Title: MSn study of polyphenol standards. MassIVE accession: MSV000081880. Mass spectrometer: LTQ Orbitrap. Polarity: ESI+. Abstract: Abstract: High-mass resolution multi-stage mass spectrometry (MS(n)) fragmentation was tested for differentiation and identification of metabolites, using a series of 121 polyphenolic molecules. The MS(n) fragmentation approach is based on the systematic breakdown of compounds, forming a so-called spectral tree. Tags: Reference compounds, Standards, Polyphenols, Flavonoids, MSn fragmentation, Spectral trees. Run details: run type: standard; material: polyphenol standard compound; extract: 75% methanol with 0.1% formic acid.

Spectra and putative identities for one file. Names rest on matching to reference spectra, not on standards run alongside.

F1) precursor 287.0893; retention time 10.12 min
strong (>30%): 153.0175 [C7H5O4+] 161.0589 [C10H9O2+]
medium (5-30%): 133.0641 [C9H9O+] 179.0331 [C9H7O4+] 218.9190 240.9175
weak (<5%): 203.0695 [C12H11O3+]
Result: C16H14O5, [M+H]+: isosakuranetin or an isomer (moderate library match). COc1ccc(C2CC(=O)c3c(O)cc(O)cc3O2)cc1. Belongs to Phenylpropanoids and polyketides > Flavonoids.

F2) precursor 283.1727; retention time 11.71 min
strong (>30%): 89.0592 [C4H9O2+] 133.0853 [C6H13O3+] 177.1114 [C8H17O4+]
medium (5-30%): 195.1219 [C8H19O5+] 209.0777 221.1376 239.1481 [C10H23O6+] 250.1769 265.1637 268.0723
Result: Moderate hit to Hexaethylene glycol, OCCOCCOCCOCCOCCOCCO; C12H26O7 as [M+H]+. The formula is firmer than the structure. Class: Organooxygen compounds.

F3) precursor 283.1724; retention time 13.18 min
strong (>30%): 89.0591 [C4H9O2+] 133.0852 [C6H13O3+] 177.1112 [C8H17O4+]
medium (5-30%): 195.1217 [C8H19O5+] 209.0775 221.1373 239.1479 [C10H23O6+] 250.1766 265.1635
Result: Neutral formula C12H26O7 ([M+H]+); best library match Hexaethylene glycol, SMILES OCCOCCOCCOCCOCCOCCO. (Organic oxygen compounds / Organooxygen compounds)

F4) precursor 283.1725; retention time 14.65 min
strong (>30%): 89.0591 [C4H9O2+] 133.0852 [C6H13O3+] 177.1113 [C8H17O4+]
medium (5-30%): 195.1218 [C8H19O5+] 221.1375 239.1480 [C10H23O6+] 250.1767 265.1636
Result: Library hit: Hexaethylene glycol; C12H26O7; [M+H]+; C(COCCOCCOCCO)OCCOCCO. (Organic oxygen compounds > Organooxygen compounds)
